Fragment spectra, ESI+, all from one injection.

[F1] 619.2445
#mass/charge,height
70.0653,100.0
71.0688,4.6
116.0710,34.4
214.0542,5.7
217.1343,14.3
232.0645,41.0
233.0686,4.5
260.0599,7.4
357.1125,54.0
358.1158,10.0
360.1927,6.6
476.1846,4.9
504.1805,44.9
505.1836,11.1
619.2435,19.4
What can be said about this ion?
C29H39N4O9S+; most likely C29H38N4O9S as [M+H]+. No structure assigned. Likely class: Carboxylic acids and derivatives. Confidence 0.98. Observed at 7.1 min.
Fragment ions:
m/z 70.0653 C4H8N+
m/z 116.0710 C5H10NO2+
m/z 214.0542 C9H12NO3S+
m/z 217.1343 C13H17N2O+
m/z 232.0645 C9H14NO4S+
m/z 357.1125 C15H21N2O6S+
m/z 360.1927 C19H26N3O4+
m/z 476.1846 C23H30N3O6S+ loss of C6H9NO3
m/z 504.1805 C24H30N3O7S+ loss of C5H9NO2
m/z 619.2435 precursor

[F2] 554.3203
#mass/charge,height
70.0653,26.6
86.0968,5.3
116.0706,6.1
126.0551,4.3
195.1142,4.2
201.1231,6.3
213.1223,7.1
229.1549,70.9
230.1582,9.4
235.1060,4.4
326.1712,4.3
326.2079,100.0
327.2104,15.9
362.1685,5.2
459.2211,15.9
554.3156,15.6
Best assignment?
C26H44N5O8+; most likely C26H43N5O8 as [M+H]+. No structure assigned. Likely class: Polypeptides. Confidence 0.90. Observed at 5.2 min.
Fragment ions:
m/z 70.0653 C4H8N+
m/z 86.0968 C5H12N+
m/z 116.0706 C5H10NO2+
m/z 126.0551 C6H8NO2+
m/z 201.1231 C9H17N2O3+
m/z 229.1549 C11H21N2O3+
m/z 326.1712 C15H24N3O5+
m/z 326.2079 C16H28N3O4+
m/z 554.3156 precursor
Candidates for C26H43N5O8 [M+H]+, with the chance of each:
0.08 CCC(C)C(NC(=O)C1CCCN1C(=O)C1CCCN1C(=O)C(NC(=O)C(N)CC(=O)O)C(C)CC)C(=O)O (in silico)
0.03 CCC(C)C(NC(=O)C(N)CC(=O)O)C(=O)N1CCCC1C(=O)N1CCCC1C(=O)NC(CC(C)C)C(=O)O (in silico)
0.89 not listed

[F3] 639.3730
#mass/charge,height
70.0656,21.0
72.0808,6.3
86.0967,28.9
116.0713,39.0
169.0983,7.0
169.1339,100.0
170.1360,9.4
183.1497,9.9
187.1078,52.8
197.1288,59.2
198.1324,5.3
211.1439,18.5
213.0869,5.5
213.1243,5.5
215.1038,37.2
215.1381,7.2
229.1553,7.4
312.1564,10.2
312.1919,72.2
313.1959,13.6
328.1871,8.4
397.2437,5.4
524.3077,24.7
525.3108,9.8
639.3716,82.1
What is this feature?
C30H51N6O9+; most likely C30H50N6O9 as [M+H]+. No structure assigned. Confidence 0.99. Observed at 5.8 min.
Fragment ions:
m/z 70.0656 C4H8N+
m/z 72.0808 C4H10N+
m/z 86.0967 C5H12N+
m/z 116.0713 C5H10NO2+
m/z 169.0983 C8H13N2O2+
m/z 169.1339 C9H17N2O+
m/z 183.1497 C10H19N2O+
m/z 187.1078 C8H15N2O3+
m/z 197.1288 C10H17N2O2+
m/z 211.1439 C11H19N2O2+
m/z 213.0869 C9H13N2O4+
m/z 213.1243 C10H17N2O3+
m/z 215.1038 C10H11N6+
m/z 229.1553 C11H21N2O3+
m/z 312.1564 C14H22N3O5+
m/z 312.1919 C15H26N3O4+
m/z 328.1871 C15H26N3O5+
m/z 524.3077 C25H42N5O7+ loss of C5H9NO2
m/z 639.3716 precursor

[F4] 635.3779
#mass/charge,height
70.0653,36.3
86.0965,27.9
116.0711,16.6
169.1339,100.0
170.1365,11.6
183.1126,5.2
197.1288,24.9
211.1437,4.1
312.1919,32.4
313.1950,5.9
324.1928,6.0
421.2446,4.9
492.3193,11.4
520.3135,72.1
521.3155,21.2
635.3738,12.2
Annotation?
C31H51N6O8+; most likely C31H50N6O8 as [M+H]+. No structure assigned. Likely class: Polypeptides. Confidence 1.00. Observed at 6.3 min.
Fragment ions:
m/z 70.0653 C4H8N+
m/z 86.0965 C5H12N+
m/z 116.0711 C5H10NO2+
m/z 169.1339 C9H17N2O+
m/z 183.1126 C9H15N2O2+
m/z 197.1288 C10H17N2O2+
m/z 211.1437 C11H19N2O2+
m/z 312.1919 C15H26N3O4+
m/z 324.1928 C16H26N3O4+
m/z 421.2446 C21H33N4O5+
m/z 492.3193 C25H42N5O5+ loss of C6H9NO3
m/z 520.3135 C26H42N5O6+ loss of C5H9NO2
m/z 635.3738 precursor

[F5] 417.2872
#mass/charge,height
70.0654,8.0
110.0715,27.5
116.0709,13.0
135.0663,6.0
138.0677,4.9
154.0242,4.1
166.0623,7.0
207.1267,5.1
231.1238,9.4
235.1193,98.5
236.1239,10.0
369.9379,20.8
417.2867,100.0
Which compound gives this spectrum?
Ion formula C23H37N4O3+; adduct and structure open. Confidence 0.95. Observed at 7.1 min.
Fragment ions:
m/z 70.0654 C4H8N+
m/z 110.0715 C5H8N3+
m/z 116.0709 C5H10NO2+
m/z 135.0663 C6H7N4+
m/z 154.0242 C5H4N3O3+
m/z 231.1238 C12H15N4O+ loss of C11H22O2
m/z 235.1193 C11H15N4O2+ loss of C12H22O
m/z 417.2867 precursor
Candidates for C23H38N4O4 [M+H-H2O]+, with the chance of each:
0.23 CCCCCCCCCCCC(=O)NC(Cc1cnc[nH]1)C(=O)N1CCCC1C(=O)O (in silico)
0.77 not listed

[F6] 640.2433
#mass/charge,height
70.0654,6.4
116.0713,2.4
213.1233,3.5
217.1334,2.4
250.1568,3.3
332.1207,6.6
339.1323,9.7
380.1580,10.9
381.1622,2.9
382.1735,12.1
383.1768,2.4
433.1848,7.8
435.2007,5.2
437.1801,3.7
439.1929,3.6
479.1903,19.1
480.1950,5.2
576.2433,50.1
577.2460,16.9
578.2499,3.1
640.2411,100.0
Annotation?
C29H39N5NaO8S+; most likely C29H39N5O8S as [M+Na]+. No structure assigned. Confidence 0.95. Observed at 5.1 min.
Fragment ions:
m/z 70.0654 C4H8N+
m/z 116.0713 C5H10NO2+
m/z 213.1233 C10H17N2O3+
m/z 217.1334 C13H17N2O+
m/z 250.1568 C16H21NNa+
m/z 576.2433 C28H35N5NaO7+ loss of CH4OS
m/z 640.2411 precursor

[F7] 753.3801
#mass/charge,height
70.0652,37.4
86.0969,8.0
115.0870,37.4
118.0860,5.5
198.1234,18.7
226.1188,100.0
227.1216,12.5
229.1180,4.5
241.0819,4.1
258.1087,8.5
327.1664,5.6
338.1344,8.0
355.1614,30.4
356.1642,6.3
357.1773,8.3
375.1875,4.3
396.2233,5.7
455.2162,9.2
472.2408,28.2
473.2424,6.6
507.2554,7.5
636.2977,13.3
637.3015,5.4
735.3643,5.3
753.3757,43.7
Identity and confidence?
C33H53N8O12+; most likely C33H52N8O12 as [M+H]+. No structure assigned. Confidence 0.90. Observed at 5.1 min.
Fragment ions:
m/z 70.0652 C4H8N+
m/z 86.0969 C5H12N+
m/z 115.0870 C5H11N2O+
m/z 118.0860 C5H12NO2+
m/z 198.1234 C9H16N3O2+
m/z 226.1188 C10H16N3O3+
m/z 229.1180 C10H17N2O4+
m/z 241.0819 C10H13N2O5+
m/z 258.1087 C10H16N3O5+
m/z 338.1344 C15H20N3O6+
m/z 455.2162 C21H27N8O4+
m/z 636.2977 C28H42N7O10+ loss of C5H11NO2
m/z 753.3757 precursor

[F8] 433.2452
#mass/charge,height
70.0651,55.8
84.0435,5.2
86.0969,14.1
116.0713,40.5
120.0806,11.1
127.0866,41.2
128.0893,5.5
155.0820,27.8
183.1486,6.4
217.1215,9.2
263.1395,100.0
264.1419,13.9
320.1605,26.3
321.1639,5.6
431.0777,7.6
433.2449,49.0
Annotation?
C22H33N4O5+; most likely C22H32N4O5 as [M+H]+. No structure assigned. Likely class: Polypeptides. Confidence 0.99. Observed at 5.2 min.
Fragment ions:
m/z 70.0651 C4H8N+
m/z 86.0969 C5H12N+
m/z 116.0713 C5H10NO2+
m/z 120.0806 C8H10N+
m/z 127.0866 C6H11N2O+
m/z 155.0820 C7H11N2O2+
m/z 183.1486 C10H19N2O+
m/z 263.1395 C14H19N2O3+ loss of C8H14N2O2
m/z 320.1605 C16H22N3O4+ loss of C6H11NO
m/z 433.2449 precursor
Candidates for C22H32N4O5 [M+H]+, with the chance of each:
0.09 CC(C)CC(N)C(=O)NCC(=O)N1CCCC1C(=O)NC(Cc1ccccc1)C(=O)O (in silico)
0.05 CCC(C)C(N)C(=O)NCC(=O)N1CCCC1C(=O)NC(Cc1ccccc1)C(=O)O (in silico)
0.86 not listed

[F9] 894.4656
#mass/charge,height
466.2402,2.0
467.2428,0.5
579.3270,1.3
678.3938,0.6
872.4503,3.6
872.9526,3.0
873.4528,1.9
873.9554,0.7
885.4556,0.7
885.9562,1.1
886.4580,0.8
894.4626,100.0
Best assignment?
No confident match or formula. Observed at 5.9 min.

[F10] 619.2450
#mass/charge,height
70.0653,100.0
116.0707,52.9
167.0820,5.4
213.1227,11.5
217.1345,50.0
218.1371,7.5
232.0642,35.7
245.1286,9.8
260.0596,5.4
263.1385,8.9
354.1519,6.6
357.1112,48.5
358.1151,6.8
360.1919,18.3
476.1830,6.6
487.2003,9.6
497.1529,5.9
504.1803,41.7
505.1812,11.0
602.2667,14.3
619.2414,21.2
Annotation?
C29H39N4O9S+; most likely C29H38N4O9S as [M+H]+. No structure assigned. Likely class: Carboxylic acids and derivatives. Confidence 0.95. Observed at 6.4 min.
Fragment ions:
m/z 70.0653 C4H8N+
m/z 116.0707 C5H10NO2+
m/z 167.0820 C8H11N2O2+
m/z 213.1227 C10H17N2O3+
m/z 217.1345 C13H17N2O+
m/z 232.0642 C9H14NO4S+
m/z 245.1286 C14H17N2O2+
m/z 260.0596 C10H14NO5S+
m/z 263.1385 C14H19N2O3+
m/z 357.1112 C15H21N2O6S+
m/z 360.1919 C19H26N3O4+
m/z 476.1830 C26H26N3O6+ loss of C3H13NO3S
m/z 504.1803 C24H30N3O7S+ loss of C5H9NO2
m/z 619.2414 precursor

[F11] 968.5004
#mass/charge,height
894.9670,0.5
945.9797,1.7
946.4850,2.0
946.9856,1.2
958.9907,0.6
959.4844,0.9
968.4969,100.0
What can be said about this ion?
No annotation. Observed at 6.6 min.

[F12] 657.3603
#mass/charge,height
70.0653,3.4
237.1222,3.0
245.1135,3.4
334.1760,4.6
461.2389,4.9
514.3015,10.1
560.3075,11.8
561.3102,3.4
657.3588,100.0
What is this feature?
C31H50N6NaO8+; most likely C31H50N6O8 as [M+Na]+. No structure assigned. Likely class: Polypeptides. Another ion of the same compound would help confirm this. Confidence 0.93. Observed at 6.3 min.
Fragment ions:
m/z 70.0653 C4H8N+
m/z 237.1222 C10H15N5O2+•
m/z 245.1135 C10H17N2O5+
m/z 334.1760 C17H24N3O4+
m/z 657.3588 precursor

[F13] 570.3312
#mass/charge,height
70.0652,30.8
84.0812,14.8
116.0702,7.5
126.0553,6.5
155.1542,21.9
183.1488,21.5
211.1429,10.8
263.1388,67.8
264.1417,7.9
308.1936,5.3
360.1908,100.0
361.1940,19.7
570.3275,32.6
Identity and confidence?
C30H44N5O6+; most likely C30H43N5O6 as [M+H]+. No structure assigned. Likely class: Polypeptides. Confidence 1.00. Observed at 6.9 min.
Fragment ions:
m/z 70.0652 C4H8N+
m/z 84.0812 C5H10N+
m/z 116.0702 C5H10NO2+
m/z 126.0553 C6H8NO2+
m/z 155.1542 C9H19N2+
m/z 183.1488 C10H19N2O+
m/z 211.1429 C9H17N5O+•
m/z 263.1388 C14H19N2O3+
m/z 308.1936 C11H26N5O5+
m/z 360.1908 C19H26N3O4+
m/z 570.3275 precursor
Candidates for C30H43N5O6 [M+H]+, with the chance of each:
0.24 CC(C)CC(N)C(=O)N1CCCC1C(=O)N1CCCC1C(=O)N1CCCC1C(=O)NC(Cc1ccccc1)C(=O)O
0.05 CCC(C)C(NC(=O)C1CCCN1)C(=O)N1CCCC1C(=O)N1CCCC1C(=O)NC(Cc1ccccc1)C(=O)O (in silico)
0.03 CCC(C)C(N)C(=O)N1CCCC1C(=O)N1CCCC1C(=O)N1CCCC1C(=O)NC(Cc1ccccc1)C(=O)O (in silico)
0.68 not listed

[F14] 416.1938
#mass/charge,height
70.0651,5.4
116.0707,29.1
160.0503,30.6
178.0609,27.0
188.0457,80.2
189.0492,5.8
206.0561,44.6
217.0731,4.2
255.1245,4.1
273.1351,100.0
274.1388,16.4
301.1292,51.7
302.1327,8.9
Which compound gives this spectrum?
C20H26N5O5+; most likely C20H25N5O5 as [M+H]+. No structure assigned. Confidence 0.95. Observed at 6.6 min.
Fragment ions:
m/z 70.0651 C4H8N+
m/z 116.0707 C5H10NO2+
m/z 160.0503 C8H6N3O+
m/z 178.0609 C8H8N3O2+
m/z 188.0457 C9H6N3O2+
m/z 206.0561 C9H8N3O3+
m/z 217.0731 C10H9N4O2+ loss of C10H17NO3
m/z 255.1245 C14H15N4O+ loss of C6H11NO4
m/z 273.1351 C14H17N4O2+ loss of C6H9NO3
m/z 301.1292 C15H17N4O3+ loss of C5H9NO2

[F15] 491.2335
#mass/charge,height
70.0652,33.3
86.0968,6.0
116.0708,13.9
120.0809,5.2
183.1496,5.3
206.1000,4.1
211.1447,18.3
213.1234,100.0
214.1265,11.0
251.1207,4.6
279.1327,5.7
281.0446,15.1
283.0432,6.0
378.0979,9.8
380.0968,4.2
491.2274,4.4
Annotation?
C24H35N4O5S+; most likely C24H34N4O5S as [M+H]+. No structure assigned. Likely class: Polypeptides. Confidence 0.98. Observed at 5.6 min.
Fragment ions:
m/z 70.0652 C4H8N+
m/z 86.0968 C5H12N+
m/z 116.0708 C5H10NO2+
m/z 120.0809 C8H10N+
m/z 183.1496 C10H19N2O+
m/z 206.1000 C12H16NS+
m/z 211.1447 C11H19N2O2+
m/z 213.1234 C10H17N2O3+
m/z 251.1207 C13H19N2OS+
m/z 491.2274 precursor
Candidates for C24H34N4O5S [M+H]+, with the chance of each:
0.20 CSCCC(N)C(=O)NC(Cc1ccccc1)C(=O)N1CCCC1C(=O)N1CCCC1C(=O)O (in silico)
0.80 not listed

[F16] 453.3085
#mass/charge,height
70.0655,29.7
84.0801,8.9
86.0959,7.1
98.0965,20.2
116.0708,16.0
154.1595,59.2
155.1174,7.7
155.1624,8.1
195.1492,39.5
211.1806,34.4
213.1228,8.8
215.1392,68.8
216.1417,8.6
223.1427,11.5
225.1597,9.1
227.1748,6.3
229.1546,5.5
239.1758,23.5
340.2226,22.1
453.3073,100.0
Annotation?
C23H41N4O5+; most likely C23H40N4O5 as [M+H]+. No structure assigned. Confidence 0.93. Observed at 5.6 min.
Fragment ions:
m/z 70.0655 C4H8N+
m/z 84.0801 C5H10N+
m/z 86.0959 C5H12N+
m/z 98.0965 C6H12N+
m/z 116.0708 C5H10NO2+
m/z 154.1595 C10H20N+
m/z 155.1174 C8H15N2O+
m/z 195.1492 C11H19N2O+
m/z 211.1806 C12H23N2O+
m/z 213.1228 C10H17N2O3+
m/z 215.1392 C10H19N2O3+
m/z 225.1597 C12H21N2O2+
m/z 227.1748 C12H23N2O2+
m/z 229.1546 C11H21N2O3+
m/z 239.1758 C13H23N2O2+
m/z 340.2226 C17H30N3O4+ loss of C6H11NO
m/z 453.3073 precursor

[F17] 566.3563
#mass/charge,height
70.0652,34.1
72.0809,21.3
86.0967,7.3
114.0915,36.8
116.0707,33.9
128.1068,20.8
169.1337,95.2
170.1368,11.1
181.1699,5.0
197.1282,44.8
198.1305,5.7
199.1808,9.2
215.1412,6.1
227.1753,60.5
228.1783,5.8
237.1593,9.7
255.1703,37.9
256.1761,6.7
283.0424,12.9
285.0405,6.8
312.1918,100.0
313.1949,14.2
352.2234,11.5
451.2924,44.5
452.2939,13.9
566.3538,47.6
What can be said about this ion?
C28H48N5O7+; most likely C28H47N5O7 as [M+H]+. No structure assigned. Confidence 0.99. Observed at 6.1 min.
Fragment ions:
m/z 70.0652 C4H8N+
m/z 72.0809 C4H10N+
m/z 86.0967 C5H12N+
m/z 114.0915 C6H12NO+
m/z 116.0707 C5H10NO2+
m/z 128.1068 C7H14NO+
m/z 169.1337 C9H17N2O+
m/z 181.1699 C11H21N2+
m/z 197.1282 C10H17N2O2+
m/z 199.1808 C11H23N2O+
m/z 227.1753 C12H23N2O2+
m/z 237.1593 C13H21N2O2+
m/z 255.1703 C13H23N2O3+
m/z 312.1918 C15H26N3O4+
m/z 352.2234 C18H30N3O4+
m/z 451.2924 C23H39N4O5+ loss of C5H9NO2
m/z 566.3538 precursor

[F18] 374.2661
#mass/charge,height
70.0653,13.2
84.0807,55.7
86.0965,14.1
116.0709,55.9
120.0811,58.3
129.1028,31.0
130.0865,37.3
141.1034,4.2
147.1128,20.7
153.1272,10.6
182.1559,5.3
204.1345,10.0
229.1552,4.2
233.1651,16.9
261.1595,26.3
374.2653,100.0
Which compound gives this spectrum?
C18H36N3O5+; most likely C18H35N3O5 as [M+H]+. No structure assigned. Confidence 0.94. Observed at 5.8 min.
Fragment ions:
m/z 70.0653 C4H8N+
m/z 84.0807 C5H10N+
m/z 86.0965 C5H12N+
m/z 116.0709 C5H10NO2+
m/z 120.0811 C8H10N+
m/z 129.1028 C6H13N2O+
m/z 130.0865 C6H12NO2+
m/z 147.1128 C6H15N2O2+
m/z 153.1272 C10H17O+
m/z 204.1345 C8H18N3O3+ loss of C10H18O2
m/z 229.1552 C11H21N2O3+ loss of C7H15NO2
m/z 261.1595 C15H21N2O2+ loss of C3H15NO3
m/z 374.2653 precursor
Candidates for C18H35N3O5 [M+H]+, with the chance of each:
0.19 CCCCCCCC(O)CC(=O)NCC(=O)NC(CCCCN)C(=O)O (in silico)
0.81 not listed

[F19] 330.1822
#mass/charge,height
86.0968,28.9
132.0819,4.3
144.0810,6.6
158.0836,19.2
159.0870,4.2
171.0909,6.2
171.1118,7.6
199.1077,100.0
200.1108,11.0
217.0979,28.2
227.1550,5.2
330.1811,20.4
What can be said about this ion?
Tentative composition C18H24N3O3+. Confidence 0.55. Observed at 6.0 min.
Fragment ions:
m/z 86.0968 C5H12N+
m/z 144.0810 C10H10N+ loss of C8H14N2O3
m/z 158.0836 C10H10N2+•
m/z 171.0909 C11H11N2+ loss of C7H13NO3
m/z 199.1077 C9H15N2O3+ loss of C9H9N
m/z 217.0979 C12H13N2O2+ loss of C6H11NO
m/z 227.1550 C15H19N2+ loss of C3H5NO3
m/z 330.1811 precursor

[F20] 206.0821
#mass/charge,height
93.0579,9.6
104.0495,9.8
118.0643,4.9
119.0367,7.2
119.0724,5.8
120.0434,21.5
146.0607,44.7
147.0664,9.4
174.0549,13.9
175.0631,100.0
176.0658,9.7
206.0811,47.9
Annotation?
C11H12NO3+; most likely C11H11NO3 as [M+H]+. No structure assigned. Confidence 0.98. Observed at 5.6 min.
Fragment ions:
m/z 104.0495 C7H6N+ loss of C4H6O3
m/z 118.0643 C8H8N+ loss of C3H4O3
m/z 146.0607 C9H8NO+ loss of C2H4O2
m/z 174.0549 C10H8NO2+ loss of CH4O
m/z 175.0631 C10H9NO2+•
m/z 206.0811 precursor

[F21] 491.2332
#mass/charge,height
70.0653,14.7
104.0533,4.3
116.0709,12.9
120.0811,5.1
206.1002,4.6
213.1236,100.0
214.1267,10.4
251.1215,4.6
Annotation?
Ion formula C24H35N4O5S+; adduct and structure open. Likely class: Polypeptides. Confidence 1.00. Observed at 6.0 min.
Fragment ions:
m/z 70.0653 C4H8N+
m/z 104.0533 C4H10NS+
m/z 116.0709 C5H10NO2+
m/z 120.0811 C8H10N+
m/z 206.1002 C12H16NS+
m/z 213.1236 C10H17N2O3+
m/z 251.1215 C13H19N2OS+

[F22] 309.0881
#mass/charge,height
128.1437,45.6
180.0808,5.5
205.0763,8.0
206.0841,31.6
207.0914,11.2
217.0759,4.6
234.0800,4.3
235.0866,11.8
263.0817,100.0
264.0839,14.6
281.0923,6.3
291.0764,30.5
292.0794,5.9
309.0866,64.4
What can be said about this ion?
C17H13N2O4+; most likely C17H12N2O4 as [M+H]+. No structure assigned. Likely class: Harmala alkaloids. Confidence 0.99. Observed at 6.5 min.
Fragment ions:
m/z 180.0808 C13H10N+ loss of C4H3NO4
m/z 205.0763 C14H9N2+ loss of C3H4O4
m/z 206.0841 C14H10N2+•
m/z 207.0914 C14H11N2+ loss of C3H2O4
m/z 217.0759 C15H9N2+ loss of C2H4O4
m/z 235.0866 C15H11N2O+ loss of C2H2O3
m/z 263.0817 C16H11N2O2+ loss of CH2O2
m/z 281.0923 C16H13N2O3+ loss of CO
m/z 291.0764 C17H11N2O3+ loss of H2O
m/z 309.0866 precursor
Candidates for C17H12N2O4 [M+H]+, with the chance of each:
0.47 Flazin, O=C(O)c1cc2c([nH]c3ccccc32)c(-c2ccc(CO)o2)n1
0.10 Chaetominedione, O=c1[nH]c(=O)c(-c2ccc(CO)o2)c2[nH]c3ccccc3cc1-2
0.08 O=C(O)c1cccc2[nH]c(C=Cc3ccc4c(c3)OOC4)nc12
0.03 O=C1c2ncccc2-c2[nH]c(=O)c3cc(CO)c(CO)cc3c21
0.32 not listed

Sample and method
Organism or sample type: Burkholderia
Mass spectrometer: impact
This injection: extract: solid-phase extraction; time: 48 h; medium: LB; strain: Burkholderia multivorans CF-1
Dataset: Burkholderia trimethoprim LB
